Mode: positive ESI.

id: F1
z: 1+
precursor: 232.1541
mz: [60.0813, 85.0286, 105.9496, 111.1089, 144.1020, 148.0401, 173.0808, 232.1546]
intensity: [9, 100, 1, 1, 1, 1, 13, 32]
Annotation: Level 3: CAR 4:0 | C11H21NO4 | [M+H]+. Elutes at 0.5 min.
Annotated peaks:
- m/z 232.1546 precursor
- m/z 173.0808 C8H13O4+ (loss of C3H9N)
- m/z 85.0286 C4H5O2+
- m/z 60.0813 C3H10N+

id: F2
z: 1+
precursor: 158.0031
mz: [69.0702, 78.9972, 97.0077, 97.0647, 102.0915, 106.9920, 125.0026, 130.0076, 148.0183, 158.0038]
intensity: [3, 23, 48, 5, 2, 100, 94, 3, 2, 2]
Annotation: Unknown. Elutes at 1.8 min.

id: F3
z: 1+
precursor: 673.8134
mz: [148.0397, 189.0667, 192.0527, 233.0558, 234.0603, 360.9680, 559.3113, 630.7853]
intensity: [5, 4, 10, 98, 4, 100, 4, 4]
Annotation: No confident match or formula. Elutes at 0.4 min.

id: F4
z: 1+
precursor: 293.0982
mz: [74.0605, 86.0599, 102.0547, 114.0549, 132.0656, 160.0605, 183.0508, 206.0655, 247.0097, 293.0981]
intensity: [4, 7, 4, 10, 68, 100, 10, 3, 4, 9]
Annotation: Putatively EDTA (C10H16N2O8, [M+H]+): O=C(O)CN(CCN(CC(=O)O)CC(=O)O)CC(=O)O. (Carboxylic acids and derivatives). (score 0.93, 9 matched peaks). Elutes at 1.8 min.
Annotated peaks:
- m/z 293.0981 precursor
- m/z 160.0605 C6H10NO4+ (*CCN(CC(=O)O)CC(=O)O)
- m/z 132.0656 C5H10NO3+
- m/z 114.0549 C5H8NO2+
- m/z 102.0547 C4H8NO2+
- m/z 86.0599 C4H8NO+
- m/z 74.0605 C3H8NO+

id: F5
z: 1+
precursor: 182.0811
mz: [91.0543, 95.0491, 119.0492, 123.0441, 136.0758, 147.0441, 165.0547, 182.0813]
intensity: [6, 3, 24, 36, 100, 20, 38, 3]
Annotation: Level 2: Tyrosine | C9H11NO3 | [M+H]+ | C(=O)(O)C(N)Cc1ccc(O)cc1. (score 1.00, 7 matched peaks). Elutes at 0.4 min.
Annotated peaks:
- m/z 182.0813 precursor
- m/z 165.0547 C9H9O3+ (loss of NH3)
- m/z 147.0441 C9H7O2+ (loss of H2O + NH3)
- m/z 136.0758 C8H10NO+ (loss of CH2O2)
- m/z 123.0441 C7H7O2+ (loss of C2H5NO)
- m/z 119.0492 C8H7O+ (loss of CH5NO2)
- m/z 95.0491 C6H7O+ (loss of C3H5NO2)
- m/z 91.0543 C7H7+ (loss of C2H5NO3)

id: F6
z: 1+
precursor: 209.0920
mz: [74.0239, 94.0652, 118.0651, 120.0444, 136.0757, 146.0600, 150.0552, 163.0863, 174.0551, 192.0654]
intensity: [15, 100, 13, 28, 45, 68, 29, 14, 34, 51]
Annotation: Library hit: Kynurenine; C10H12N2O3; [M+H]+; NC(CC(=O)c1ccccc1N)C(=O)O. (Organic oxygen compounds / Organooxygen compounds). Elutes at 0.5 min.
Annotated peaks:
- m/z 192.0654 C10H10NO3+ (loss of NH3)
- m/z 174.0551 C10H8NO2+ (loss of H2O + NH3)
- m/z 163.0863 C9H11N2O+ (loss of CH2O2)
- m/z 150.0552 C8H8NO2+ (loss of C2H5NO)
- m/z 146.0600 C9H8NO+ (loss of CH5NO2)
- m/z 136.0757 C8H10NO+ (*CC(=O)c1ccccc1N)
- m/z 120.0444 C7H6NO+ (*C(=O)c1ccccc1N)
- m/z 118.0651 C8H8N+ (loss of C2H5NO3)
- m/z 94.0652 C6H8N+ (*c1ccccc1N)
- m/z 74.0239 C2H4NO2+

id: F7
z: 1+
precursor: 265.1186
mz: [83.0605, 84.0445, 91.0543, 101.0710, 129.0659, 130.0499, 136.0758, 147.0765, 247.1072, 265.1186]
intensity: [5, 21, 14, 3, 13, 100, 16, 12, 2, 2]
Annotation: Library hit: Phenylacetylglutamine; C13H16N2O4; [M+H]+; NC(=O)CCC(NC(=O)Cc1ccccc1)C(=O)O. Elutes at 1.6 min.
Annotated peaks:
- m/z 265.1186 precursor
- m/z 247.1072 C13H15N2O3+ (loss of H2O)
- m/z 147.0765 C5H11N2O3+ (*NC(CCC(N)=O)C(=O)O)
- m/z 136.0758 C8H10NO+ (*NC(=O)Cc1ccccc1)
- m/z 130.0499 C5H8NO3+ (*C(CCC(N)=O)C(=O)O)
- m/z 129.0659 C5H9N2O2+
- m/z 101.0710 C4H9N2O+
- m/z 91.0543 C7H7+ benzyl/tropylium
- m/z 84.0445 C4H6NO+
- m/z 83.0605 C4H7N2+

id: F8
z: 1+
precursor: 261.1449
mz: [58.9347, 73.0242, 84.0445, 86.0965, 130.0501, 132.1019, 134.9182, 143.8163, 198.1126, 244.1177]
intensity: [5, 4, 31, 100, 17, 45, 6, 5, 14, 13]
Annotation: gamma-Glutamylleucine, C11H20N2O5, [M+H]+, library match (level 2). SMILES CC(C)CC(NC(=O)CCC(N)C(=O)O)C(=O)O Regioisomers cannot be ruled out by MS2. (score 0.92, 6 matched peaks). Elutes at 0.9 min.
Annotated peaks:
- m/z 244.1177 C11H18NO5+ (loss of NH3)
- m/z 198.1126 C10H16NO3+ (loss of CH5NO2)
- m/z 132.1019 C6H14NO2+
- m/z 130.0501 C5H8NO3+
- m/z 86.0965 C5H12N+
- m/z 84.0445 C4H6NO+

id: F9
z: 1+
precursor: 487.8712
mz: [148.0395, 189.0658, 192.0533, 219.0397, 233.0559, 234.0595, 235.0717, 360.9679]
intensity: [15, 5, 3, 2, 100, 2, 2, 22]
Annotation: Unassigned. Elutes at 0.4 min.

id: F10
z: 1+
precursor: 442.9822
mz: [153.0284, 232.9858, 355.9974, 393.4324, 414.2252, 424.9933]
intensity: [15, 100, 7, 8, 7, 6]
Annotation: Unknown. Elutes at 1.9 min.

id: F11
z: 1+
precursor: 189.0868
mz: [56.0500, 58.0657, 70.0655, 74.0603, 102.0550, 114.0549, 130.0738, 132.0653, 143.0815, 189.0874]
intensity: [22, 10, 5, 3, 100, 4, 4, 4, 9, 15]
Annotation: The ion is C7H13N2O4+. Class: Carboxylic acids and derivatives. Possibly formed in the source. Elutes at 0.4 min.
Annotated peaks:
- m/z 189.0874 precursor
- m/z 143.0815 C6H11N2O2+ (loss of CH2O2)
- m/z 114.0549 C5H8NO2+ (loss of C2H5NO2)
- m/z 102.0550 C4H8NO2+ (loss of C3H5NO2)
- m/z 70.0655 C4H8N+
- m/z 58.0657 C3H8N+
- m/z 56.0500 C3H6N+

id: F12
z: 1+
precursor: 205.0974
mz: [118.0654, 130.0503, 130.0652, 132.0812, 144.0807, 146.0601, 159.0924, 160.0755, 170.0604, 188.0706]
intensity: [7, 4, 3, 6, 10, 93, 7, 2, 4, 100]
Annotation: Putatively Tryptophan (C11H12N2O2, [M+H]+): NC(Cc1c[nH]c2ccccc12)C(=O)O Could also be O=C(O)CNCc1c[nH]c2ccccc12. (Organoheterocyclic compounds / Indoles and derivatives). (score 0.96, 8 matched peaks). Elutes at 0.7 min.
Annotated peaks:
- m/z 188.0706 C11H10NO2+ (loss of NH3)
- m/z 170.0604 C11H8NO+ (loss of H2O + NH3)
- m/z 160.0755 C10H10NO+ (loss of CH3NO)
- m/z 159.0924 C10H11N2+ (loss of CH2O2)
- m/z 146.0601 C9H8NO+ (loss of C2H5NO)
- m/z 144.0807 C10H10N+ (loss of CH3NO2)
- m/z 132.0812 C9H10N+ (loss of C2H3NO2)
- m/z 130.0652 C9H8N+ (loss of C2H5NO2)
- m/z 118.0654 C8H8N+ (loss of C3H5NO2)

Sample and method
Species: Homo sapiens
Instrument: Q Exactive
Study design: Untargeted LC-MS/MS profiling of plasma from patients with osteoarthritis. The runs are individual patient samples together with pooled QC and blanks, with no comparison groups.
Material: plasma
Clinical group: osteoarthritis
Study: 05122022 Osteoarthritis plasma
